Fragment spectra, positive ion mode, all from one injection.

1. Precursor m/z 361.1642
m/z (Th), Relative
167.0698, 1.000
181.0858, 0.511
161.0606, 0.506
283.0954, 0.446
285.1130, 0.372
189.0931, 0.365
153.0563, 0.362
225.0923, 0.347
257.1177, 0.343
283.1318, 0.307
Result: The ion is C20H25O6+. Retention time: 4.3 min.
Annotated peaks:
- 285.1130 = C17H17O4+ loss of C3H8O2
- 257.1177 = C16H17O3+ loss of C4H8O3
- 181.0858 = C10H13O3+ loss of C10H12O3
- 167.0698 = C9H11O3+ loss of C11H14O3
- 161.0606 = C10H9O2+

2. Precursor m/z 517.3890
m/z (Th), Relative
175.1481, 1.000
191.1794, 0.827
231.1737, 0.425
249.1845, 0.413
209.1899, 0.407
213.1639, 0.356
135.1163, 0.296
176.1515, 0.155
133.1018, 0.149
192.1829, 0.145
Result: The ion is C32H53O5+. Retention time: 9.1 min.
Annotated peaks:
- 249.1845 = C16H25O2+
- 231.1737 = C16H23O+
- 213.1639 = C16H21+
- 209.1899 = C14H25O+
- 191.1794 = C14H23+
- 175.1481 = C13H19+
- 135.1163 = C10H15+
- 133.1018 = C10H13+

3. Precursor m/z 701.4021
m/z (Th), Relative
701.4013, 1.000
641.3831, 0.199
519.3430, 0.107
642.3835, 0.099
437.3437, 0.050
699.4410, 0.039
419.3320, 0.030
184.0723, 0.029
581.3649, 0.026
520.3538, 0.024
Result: Likely formula C41H58O8 ([M+Na]+, ion C41H58NaO8+). Likely class: Prenol lipids. Retention time: 8.6 min.
Annotated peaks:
- 701.4013 = precursor
- 641.3831 = C39H54NaO6+ loss of C2H4O2
- 581.3649 = C39H49O4+ loss of C2H9NaO4
- 519.3430 = C32H48NaO4+ loss of C9H10O4
- 437.3437 = C30H45O2+
- 419.3320 = C30H43O+
- 184.0723 = C9H12O4+•

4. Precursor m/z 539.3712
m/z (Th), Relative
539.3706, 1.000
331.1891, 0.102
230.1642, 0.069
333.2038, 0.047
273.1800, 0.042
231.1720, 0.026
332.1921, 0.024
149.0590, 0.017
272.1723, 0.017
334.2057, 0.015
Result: The ion is C32H52NaO5+. This ion alone may not settle the call. Retention time: 9.1 min.
Annotated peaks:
- 539.3706 = precursor
- 333.2038 = C18H30NaO4+
- 331.1891 = C18H28NaO4+
- 231.1720 = C14H24NaO+
- 149.0590 = C9H9O2+

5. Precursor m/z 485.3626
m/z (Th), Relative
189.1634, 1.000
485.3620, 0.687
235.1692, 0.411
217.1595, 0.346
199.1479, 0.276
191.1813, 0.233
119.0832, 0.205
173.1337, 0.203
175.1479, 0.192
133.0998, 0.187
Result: The ion is C31H49O4+. Likely class: Prenol lipids. Retention time: 8.8 min.
Annotated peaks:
- 485.3620 = precursor
- 235.1692 = C15H23O2+
- 217.1595 = C15H21O+
- 199.1479 = C15H19+
- 189.1634 = C14H21+
- 175.1479 = C13H19+

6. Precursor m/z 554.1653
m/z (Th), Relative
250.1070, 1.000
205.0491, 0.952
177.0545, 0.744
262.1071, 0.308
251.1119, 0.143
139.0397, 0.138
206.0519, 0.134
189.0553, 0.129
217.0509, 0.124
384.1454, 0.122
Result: Tentative: Purines I-IV gallate (C28H27NO11, [M+H]+), CCN1C(=O)CCC1c1c(O)cc(O)c2c1OC(c1ccc(O)c(O)c1)C(OC(=O)c1cc(O)c(O)c(O)c1)C2, or a close isomer. Retention time: 4.0 min.
Annotated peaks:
- 384.1454 = C21H22NO6+ loss of C7H6O5
- 262.1071 = C14H16NO4+
- 250.1070 = C13H16NO4+
- 205.0491 = C11H9O4+
- 189.0553 = C11H9O3+
- 177.0545 = C10H9O3+

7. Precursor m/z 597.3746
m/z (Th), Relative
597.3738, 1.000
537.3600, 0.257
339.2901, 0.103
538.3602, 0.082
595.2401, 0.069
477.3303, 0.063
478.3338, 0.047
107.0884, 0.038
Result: No confident match or formula. Retention time: 6.9 min.

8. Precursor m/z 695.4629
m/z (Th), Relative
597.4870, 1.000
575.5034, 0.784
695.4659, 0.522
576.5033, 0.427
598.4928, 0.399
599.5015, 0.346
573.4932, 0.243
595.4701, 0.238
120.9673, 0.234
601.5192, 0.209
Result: Likely formula C37H69O8P ([M+Na]+, ion C37H69NaO8P+). Likely class: Glycerophospholipids. Retention time: 10.0 min.
Annotated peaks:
- 695.4659 = precursor
- 599.5015 = C37H68NaO4+ loss of HO4P
- 597.4870 = C37H66NaO4+ loss of H3PO4
- 575.5034 = C35H68NaO4+ loss of C2HO4P

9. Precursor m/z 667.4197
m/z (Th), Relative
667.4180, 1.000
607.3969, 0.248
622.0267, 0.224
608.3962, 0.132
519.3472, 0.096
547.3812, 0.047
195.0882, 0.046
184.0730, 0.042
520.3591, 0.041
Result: Not annotated. Retention time: 8.4 min.

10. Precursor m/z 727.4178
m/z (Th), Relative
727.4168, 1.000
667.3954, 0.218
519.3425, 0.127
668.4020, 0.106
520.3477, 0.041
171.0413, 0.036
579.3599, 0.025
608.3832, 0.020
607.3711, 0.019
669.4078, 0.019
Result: Likely formula C43H60O8 ([M+Na]+, ion C43H60NaO8+). Likely class: Prenol lipids. Retention time: 8.7 min.
Possible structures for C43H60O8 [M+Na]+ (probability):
- CC(=O)OC1CC(C2CCC34CC23CCC2C3(C)CCC(OC(=O)C=Cc5ccccc5)C(C)(C)C3CC(OC(C)=O)C24C)COC1C(C)(C)O (0.44)
- CC(=O)OC1OC(C(OC(C)=O)C(C)(C)O)CC1C1CCC23CC12CCC1C2(C)CCC(OC(=O)C=Cc4ccccc4)C(C)(C)C2CCC13C (in silico) (0.04)
- other (0.52)
Annotated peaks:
- 727.4168 = precursor
- 667.3954 = C41H56NaO6+ loss of C2H4O2
- 171.0413 = C9H8NaO2+

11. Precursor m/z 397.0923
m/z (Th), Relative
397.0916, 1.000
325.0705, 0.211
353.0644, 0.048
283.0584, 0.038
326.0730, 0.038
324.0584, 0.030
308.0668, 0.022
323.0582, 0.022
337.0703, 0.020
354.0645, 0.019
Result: The ion is C21H17O8+. Retention time: 4.8 min.
Annotated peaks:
- 397.0916 = precursor
- 337.0703 = C19H13O6+ loss of C2H4O2
- 325.0705 = C18H13O6+ loss of C3H4O2

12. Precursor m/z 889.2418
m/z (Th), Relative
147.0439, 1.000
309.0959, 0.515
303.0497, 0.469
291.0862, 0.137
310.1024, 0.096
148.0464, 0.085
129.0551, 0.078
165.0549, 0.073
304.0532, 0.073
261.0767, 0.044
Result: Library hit: camelliquercetiside C; C41H44O22; [M+H]+; CC1OC(OCC2OC(Oc3c(-c4ccc(O)c(O)c4)oc4cc(O)cc(O)c4c3=O)C(OC(=O)C=Cc3ccc(O)cc3)C(OC3OCC(O)C(O)C3O)C2O)C(O)C(O)C1O. No standard was run, so an isomer is possible. (Phenylpropanoids and polyketides > Flavonoids). Retention time: 4.5 min.
Annotated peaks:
- 303.0497 = C15H11O7+
- 291.0862 = C15H15O6+
- 261.0767 = C14H13O5+
- 165.0549 = C9H9O3+
- 147.0439 = C9H7O2+
- 129.0551 = C6H9O3+

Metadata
Source given for the study: food metagenome
Mass spectrometer: maXis
Run details: setting: solid material, frozen; extract: ethanol-water (19:1); method: C18 reverse phase UHPLC, ESI positive, Bruker maXis impact HD; food category: food_source_plant; material: Tea_leaf_green
Study: GFOP - Food - Beverage - Data set 1
Accession: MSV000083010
